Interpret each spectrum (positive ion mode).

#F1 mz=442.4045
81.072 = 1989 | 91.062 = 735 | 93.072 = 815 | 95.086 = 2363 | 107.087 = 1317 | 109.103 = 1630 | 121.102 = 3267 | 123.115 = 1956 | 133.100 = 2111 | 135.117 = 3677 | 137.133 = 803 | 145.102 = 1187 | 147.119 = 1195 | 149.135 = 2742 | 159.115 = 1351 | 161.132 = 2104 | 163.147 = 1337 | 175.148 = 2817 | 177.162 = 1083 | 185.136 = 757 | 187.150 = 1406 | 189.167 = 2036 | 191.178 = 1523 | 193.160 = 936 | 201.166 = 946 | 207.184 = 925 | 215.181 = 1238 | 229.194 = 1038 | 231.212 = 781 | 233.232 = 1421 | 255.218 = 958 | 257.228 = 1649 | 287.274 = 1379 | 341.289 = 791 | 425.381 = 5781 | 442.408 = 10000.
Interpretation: Ion formula C30H52NO+; adduct and structure open. Class: Prenol lipids. (p = 0.98). It comes off at 6.2 min.
Peak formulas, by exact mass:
m/z 95.086 C7H11+
m/z 107.087 C8H11+
m/z 121.102 C9H13+
m/z 135.117 C10H15+
m/z 137.133 C10H17+
m/z 145.102 C11H13+
m/z 161.132 C12H17+
m/z 175.148 C13H19+
m/z 187.150 C14H19+
m/z 193.160 C13H21O+
m/z 231.212 C17H27+
m/z 257.228 C19H29+
m/z 287.274 C21H35+
m/z 425.381 C30H49O+ (NH3 lost)
m/z 442.408 C30H52NO+ precursor

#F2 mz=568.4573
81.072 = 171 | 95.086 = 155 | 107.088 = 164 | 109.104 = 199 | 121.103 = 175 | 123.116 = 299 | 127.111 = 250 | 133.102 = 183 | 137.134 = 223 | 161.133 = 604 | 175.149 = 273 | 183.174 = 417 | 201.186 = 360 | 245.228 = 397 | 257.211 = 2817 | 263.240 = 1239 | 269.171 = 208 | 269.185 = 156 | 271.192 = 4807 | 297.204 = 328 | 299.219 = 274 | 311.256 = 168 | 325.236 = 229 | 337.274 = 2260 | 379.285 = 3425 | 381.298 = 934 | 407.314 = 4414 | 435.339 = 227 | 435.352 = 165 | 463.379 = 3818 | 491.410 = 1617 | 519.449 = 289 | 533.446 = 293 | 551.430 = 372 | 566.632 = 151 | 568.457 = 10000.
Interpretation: [M+NH4]+ of TG 30:2, C33H58O6 (rule-based lipid annotation). Sum composition; the individual chains are not resolved. It comes off at 6.3 min.
Peak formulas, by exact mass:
m/z 123.116 C9H15+
m/z 137.134 C10H17+
m/z 161.133 C12H17+
m/z 175.149 C13H19+
m/z 183.174 C12H23O+
m/z 201.186 C12H25O2+
m/z 245.228 C18H29+
m/z 257.211 C15H29O3+
m/z 271.192 C15H27O4+
m/z 337.274 C21H37O3+
m/z 379.285 C23H39O4+
m/z 381.298 C23H41O4+
m/z 407.314 C25H43O4+
m/z 463.379 C29H51O4+
m/z 491.410 C31H55O4+ (C2H7NO2 lost)
m/z 551.430 C33H59O6+ (NH3 lost)
m/z 568.457 C33H62NO6+ precursor

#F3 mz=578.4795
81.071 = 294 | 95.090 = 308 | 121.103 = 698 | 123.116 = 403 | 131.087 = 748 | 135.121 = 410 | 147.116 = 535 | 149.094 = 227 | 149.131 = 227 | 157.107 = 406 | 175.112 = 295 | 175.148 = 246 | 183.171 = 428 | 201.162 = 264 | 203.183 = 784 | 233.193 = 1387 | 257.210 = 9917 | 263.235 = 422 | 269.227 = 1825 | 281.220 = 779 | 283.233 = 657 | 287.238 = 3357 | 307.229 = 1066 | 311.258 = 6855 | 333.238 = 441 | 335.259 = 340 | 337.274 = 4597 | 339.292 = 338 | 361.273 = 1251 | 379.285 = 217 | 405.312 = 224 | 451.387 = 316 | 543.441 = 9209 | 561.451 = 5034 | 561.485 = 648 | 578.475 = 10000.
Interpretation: [M+NH4]+ of DG 32:4, C35H60O5 (rule-based lipid annotation). Sum composition; the individual chains are not resolved. It comes off at 6.3 min.
Peak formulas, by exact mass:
m/z 123.116 C9H15+
m/z 131.087 C10H11+
m/z 257.210 C15H29O3+
m/z 269.227 C20H29+
m/z 287.238 C20H31O+
m/z 307.229 C19H31O3+
m/z 311.258 C19H35O3+
m/z 337.274 C21H37O3+
m/z 361.273 C23H37O3+
m/z 543.441 C35H59O4+ (H2O + NH3 lost)
m/z 561.451 C35H61O5+ (NH3 lost)
m/z 578.475 C35H64NO5+ precursor

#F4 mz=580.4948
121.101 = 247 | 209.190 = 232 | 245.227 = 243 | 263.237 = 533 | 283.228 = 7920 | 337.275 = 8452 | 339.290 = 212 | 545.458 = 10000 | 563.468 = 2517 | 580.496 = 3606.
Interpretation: Level 3: DG 14:1_18:2 | C35H62O5 | [M+NH4]+. Double-bond positions are not determined. It comes off at 6.4 min.
Peak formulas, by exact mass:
m/z 263.237 C18H31O+
m/z 283.228 C17H31O3+
m/z 337.275 C21H37O3+
m/z 545.458 C35H61O4+ (H2O + NH3 lost)
m/z 563.468 C35H63O5+ (NH3 lost)
m/z 580.496 C35H66NO5+ precursor

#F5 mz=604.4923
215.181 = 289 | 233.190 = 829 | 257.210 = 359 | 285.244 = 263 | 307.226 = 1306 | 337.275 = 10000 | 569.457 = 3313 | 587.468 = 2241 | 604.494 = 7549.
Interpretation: Lipid: DG 16:3_18:2 (C37H62O5, [M+NH4]+). It comes off at 6.5 min.
Peak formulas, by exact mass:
m/z 233.190 C16H25O+
m/z 307.226 C19H31O3+
m/z 337.275 C21H37O3+
m/z 569.457 C37H61O4+ (H2O + NH3 lost)
m/z 587.468 C37H63O5+ (NH3 lost)
m/z 604.494 C37H66NO5+ precursor

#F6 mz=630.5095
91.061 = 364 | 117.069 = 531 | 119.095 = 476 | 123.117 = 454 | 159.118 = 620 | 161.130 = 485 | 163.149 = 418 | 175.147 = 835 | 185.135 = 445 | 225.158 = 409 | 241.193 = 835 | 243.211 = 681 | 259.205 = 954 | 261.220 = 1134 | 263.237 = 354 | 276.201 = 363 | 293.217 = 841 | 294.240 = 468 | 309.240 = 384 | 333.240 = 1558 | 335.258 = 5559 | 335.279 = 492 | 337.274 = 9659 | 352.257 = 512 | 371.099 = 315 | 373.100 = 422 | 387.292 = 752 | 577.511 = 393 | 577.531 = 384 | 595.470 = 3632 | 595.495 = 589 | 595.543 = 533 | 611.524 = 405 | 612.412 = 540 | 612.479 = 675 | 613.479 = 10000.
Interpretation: DG 36:6, C39H64O5, [M+NH4]+; diacylglycerol by its class-specific fragments. It comes off at 6.5 min.
Peak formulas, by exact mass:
m/z 123.117 C9H15+
m/z 159.118 C12H15+
m/z 163.149 C12H19+
m/z 175.147 C13H19+
m/z 243.211 C18H27+
m/z 259.205 C18H27O+
m/z 261.220 C18H29O+
m/z 335.258 C21H35O3+
m/z 335.279 C18H39O5+
m/z 337.274 C21H37O3+
m/z 387.292 C25H39O3+
m/z 595.470 C39H63O4+ (H2O + NH3 lost)

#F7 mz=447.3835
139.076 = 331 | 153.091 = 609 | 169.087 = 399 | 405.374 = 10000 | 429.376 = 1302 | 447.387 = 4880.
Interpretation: Ion formula C29H51O3+; adduct and structure open. (p = 0.98). It comes off at 6.5 min.
Peak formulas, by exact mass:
m/z 153.091 C9H13O2+
m/z 405.374 C27H49O2+ (C2H2O lost)
m/z 429.376 C29H49O2+ (H2O lost)
m/z 447.387 C29H51O3+ precursor

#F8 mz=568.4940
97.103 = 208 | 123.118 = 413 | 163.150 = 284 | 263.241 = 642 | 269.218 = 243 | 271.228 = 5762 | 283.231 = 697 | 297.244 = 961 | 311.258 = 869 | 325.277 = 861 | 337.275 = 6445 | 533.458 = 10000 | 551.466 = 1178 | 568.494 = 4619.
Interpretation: DG 13:0_18:2, C34H62O5, [M+NH4]+; diacylglycerol by its class-specific fragments. It comes off at 6.5 min.
Peak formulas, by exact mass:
m/z 123.118 C9H15+
m/z 271.228 C16H31O3+
m/z 297.244 C18H33O3+
m/z 311.258 C19H35O3+
m/z 337.275 C21H37O3+
m/z 533.458 C34H61O4+ (H2O + NH3 lost)
m/z 551.466 C34H63O5+ (NH3 lost)
m/z 568.494 C34H66NO5+ precursor

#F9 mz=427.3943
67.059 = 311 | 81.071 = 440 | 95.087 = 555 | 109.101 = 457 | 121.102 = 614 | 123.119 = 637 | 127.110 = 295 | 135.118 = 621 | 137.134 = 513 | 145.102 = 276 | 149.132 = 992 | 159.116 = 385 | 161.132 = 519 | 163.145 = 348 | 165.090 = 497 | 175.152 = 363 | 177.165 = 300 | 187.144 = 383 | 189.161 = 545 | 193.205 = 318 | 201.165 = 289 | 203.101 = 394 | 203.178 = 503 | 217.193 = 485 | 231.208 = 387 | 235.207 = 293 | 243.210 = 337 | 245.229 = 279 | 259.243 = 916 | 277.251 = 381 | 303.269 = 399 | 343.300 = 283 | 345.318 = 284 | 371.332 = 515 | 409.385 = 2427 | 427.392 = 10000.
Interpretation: Ion formula C30H51O+; adduct and structure open. (p = 1.00). It comes off at 6.6 min.
Peak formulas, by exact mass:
m/z 81.071 C6H9+
m/z 109.101 C8H13+
m/z 121.102 C9H13+
m/z 145.102 C11H13+
m/z 149.132 C11H17+
m/z 161.132 C12H17+
m/z 177.165 C13H21+
m/z 201.165 C15H21+
m/z 235.207 C16H27O+
m/z 243.210 C18H27+
m/z 259.243 C19H31+
m/z 277.251 C19H33O+
m/z 303.269 C21H35O+
m/z 343.300 C24H39O+ (C6H12 lost)
m/z 345.318 C24H41O+ (C6H10 lost)
m/z 371.332 C26H43O+ (C4H8 lost)
m/z 409.385 C30H49+ (H2O lost)
m/z 427.392 C30H51O+ precursor
Possible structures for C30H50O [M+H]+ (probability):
0.11 cycloartenol, CC(C)=CCCC(C)C1CCC2(C)C3CCC4C(C)(C)C(O)CCC45CC35CCC12C
0.10 3-Epilupeol, C=C(C)C1CCC2(C)CCC3(C)C(CCC4C5(C)CCC(O)C(C)(C)C5CCC43C)C12
0.04 2,3-Oxidosqualene, CC(C)=CCCC(C)=CCCC(C)=CCCC=C(C)CCC=C(C)CCC1OC1(C)C
0.75 none of these

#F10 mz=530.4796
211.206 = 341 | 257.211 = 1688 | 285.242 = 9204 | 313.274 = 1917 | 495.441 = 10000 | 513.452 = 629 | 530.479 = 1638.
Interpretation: Head-group and chain ions give diacylglycerol: DG 14:0_14:0, C31H60O5, [M+NH4]+. Branching and the place of the chain on the backbone are not determined. It comes off at 6.6 min.
Peak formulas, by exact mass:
m/z 257.211 C15H29O3+
m/z 285.242 C17H33O3+
m/z 313.274 C19H37O3+
m/z 495.441 C31H59O4+ (H2O + NH3 lost)
m/z 513.452 C31H61O5+ (NH3 lost)
m/z 530.479 C31H64NO5+ precursor

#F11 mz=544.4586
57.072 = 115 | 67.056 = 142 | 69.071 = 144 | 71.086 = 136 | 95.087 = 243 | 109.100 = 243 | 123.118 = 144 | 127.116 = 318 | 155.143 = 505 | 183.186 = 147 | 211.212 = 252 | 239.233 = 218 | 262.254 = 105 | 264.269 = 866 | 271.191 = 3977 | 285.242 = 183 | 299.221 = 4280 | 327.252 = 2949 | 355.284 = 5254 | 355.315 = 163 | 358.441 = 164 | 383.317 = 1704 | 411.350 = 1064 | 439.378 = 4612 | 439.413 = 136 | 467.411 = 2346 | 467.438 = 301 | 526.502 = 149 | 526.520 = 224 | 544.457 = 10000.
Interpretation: Ion formula C31H62NO6+; adduct and structure open. Class: Glycerolipids. (p = 1.00). It comes off at 6.6 min.
Peak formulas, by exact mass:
m/z 155.143 C10H19O+
m/z 264.269 C18H34N+
m/z 271.191 C15H27O4+
m/z 299.221 C17H31O4+
m/z 327.252 C19H35O4+
m/z 355.284 C21H39O4+
m/z 383.317 C23H43O4+
m/z 439.378 C27H51O4+
m/z 467.411 C29H55O4+ (C2H7NO2 lost)
m/z 544.457 C31H62NO6+ precursor

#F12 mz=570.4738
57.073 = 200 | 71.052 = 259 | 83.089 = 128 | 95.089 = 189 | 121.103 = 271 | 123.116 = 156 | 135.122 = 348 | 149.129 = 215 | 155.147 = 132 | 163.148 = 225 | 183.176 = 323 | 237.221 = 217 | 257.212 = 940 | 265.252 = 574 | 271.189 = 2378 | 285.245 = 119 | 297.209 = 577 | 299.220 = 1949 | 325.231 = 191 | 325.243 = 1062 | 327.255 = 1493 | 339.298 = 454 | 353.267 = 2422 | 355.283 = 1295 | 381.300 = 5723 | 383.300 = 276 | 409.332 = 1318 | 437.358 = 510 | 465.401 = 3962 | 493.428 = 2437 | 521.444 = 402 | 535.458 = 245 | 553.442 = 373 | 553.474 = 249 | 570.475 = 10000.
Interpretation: triacylglycerol; TG 30:1; C33H60O6; [M+NH4]+. It comes off at 6.7 min.
Peak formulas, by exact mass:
m/z 183.176 C12H23O+
m/z 257.212 C15H29O3+
m/z 265.252 C18H33O+
m/z 297.209 C20H27NO+•
m/z 299.220 C17H31O4+
m/z 327.255 C19H35O4+
m/z 355.283 C21H39O4+
m/z 381.300 C23H41O4+
m/z 409.332 C25H45O4+
m/z 493.428 C31H57O4+ (C2H7NO2 lost)
m/z 570.475 C33H64NO6+ precursor

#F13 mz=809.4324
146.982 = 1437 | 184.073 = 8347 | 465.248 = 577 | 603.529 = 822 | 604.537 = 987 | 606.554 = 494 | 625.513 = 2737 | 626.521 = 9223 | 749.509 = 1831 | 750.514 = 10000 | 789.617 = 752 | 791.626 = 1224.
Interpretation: Not annotated. It comes off at 6.7 min.

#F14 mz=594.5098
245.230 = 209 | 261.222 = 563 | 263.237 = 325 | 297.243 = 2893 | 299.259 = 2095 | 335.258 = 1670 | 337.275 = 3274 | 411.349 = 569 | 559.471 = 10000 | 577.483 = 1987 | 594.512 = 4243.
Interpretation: Level 3: DG 33:3 | C36H64O5 | [M+NH4]+. It comes off at 6.8 min.
Peak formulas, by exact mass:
m/z 261.222 C18H29O+
m/z 297.243 C18H33O3+
m/z 299.259 C18H35O3+
m/z 335.258 C21H35O3+
m/z 337.275 C21H37O3+
m/z 411.349 C25H47O4+
m/z 559.471 C36H63O4+ (H2O + NH3 lost)
m/z 577.483 C36H65O5+ (NH3 lost)
m/z 594.512 C36H68NO5+ precursor

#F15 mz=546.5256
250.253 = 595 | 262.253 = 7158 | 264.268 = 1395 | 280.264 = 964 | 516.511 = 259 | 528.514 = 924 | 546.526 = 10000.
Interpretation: Ion formula C36H68NO2+; adduct and structure open. Class: Fatty Acyls. (p = 1.00). It comes off at 6.8 min.
Peak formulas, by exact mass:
m/z 250.253 C17H32N+
m/z 262.253 C18H32N+
m/z 264.268 C18H34N+
m/z 280.264 C18H34NO+
m/z 528.514 C36H66NO+ (H2O lost)
m/z 546.526 C36H68NO2+ precursor

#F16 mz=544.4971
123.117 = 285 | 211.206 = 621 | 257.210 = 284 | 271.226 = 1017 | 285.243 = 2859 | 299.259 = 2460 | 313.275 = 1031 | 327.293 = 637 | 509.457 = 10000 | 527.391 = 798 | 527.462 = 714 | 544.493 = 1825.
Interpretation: [M+NH4]+ of DG 29:0, C32H62O5 (rule-based lipid annotation). It comes off at 6.9 min.
Peak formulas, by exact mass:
m/z 211.206 C14H27O+
m/z 271.226 C16H31O3+
m/z 285.243 C17H33O3+
m/z 299.259 C18H35O3+
m/z 313.275 C19H37O3+
m/z 509.457 C32H61O4+ (H2O + NH3 lost)
m/z 544.493 C32H66NO5+ precursor

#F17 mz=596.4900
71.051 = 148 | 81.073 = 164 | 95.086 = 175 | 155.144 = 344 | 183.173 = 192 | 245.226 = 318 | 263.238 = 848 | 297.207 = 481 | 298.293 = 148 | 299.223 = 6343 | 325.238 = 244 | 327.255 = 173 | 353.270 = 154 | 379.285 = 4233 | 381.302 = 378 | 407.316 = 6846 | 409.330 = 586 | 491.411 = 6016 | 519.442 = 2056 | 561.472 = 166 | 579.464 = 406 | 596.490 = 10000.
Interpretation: triacylglycerol; TG 32:2; C35H62O6; [M+NH4]+. Sum composition; the individual chains are not resolved. It comes off at 6.9 min.
Peak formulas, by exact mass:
m/z 155.144 C10H19O+
m/z 245.226 C18H29+
m/z 263.238 C18H31O+
m/z 297.207 C17H29O4+
m/z 299.223 C17H31O4+
m/z 379.285 C23H39O4+
m/z 381.302 C23H41O4+
m/z 407.316 C25H43O4+
m/z 409.330 C25H45O4+
m/z 491.411 C31H55O4+
m/z 519.442 C33H59O4+ (C2H7NO2 lost)
m/z 579.464 C35H63O6+ (NH3 lost)
m/z 596.490 C35H66NO6+ precursor

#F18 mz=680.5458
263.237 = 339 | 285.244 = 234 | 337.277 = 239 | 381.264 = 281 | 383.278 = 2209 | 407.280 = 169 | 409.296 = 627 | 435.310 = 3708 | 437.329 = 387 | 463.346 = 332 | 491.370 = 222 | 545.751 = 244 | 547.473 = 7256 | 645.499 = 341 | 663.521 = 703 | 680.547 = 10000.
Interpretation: No confident match or formula. It comes off at 6.9 min.

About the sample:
Species named by the depositors: Homo sapiens/Rattus norvegicus
Study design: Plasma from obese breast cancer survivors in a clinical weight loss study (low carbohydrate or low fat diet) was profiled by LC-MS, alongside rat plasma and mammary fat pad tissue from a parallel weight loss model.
Sample metadata: method: QTOF positive mode
Project: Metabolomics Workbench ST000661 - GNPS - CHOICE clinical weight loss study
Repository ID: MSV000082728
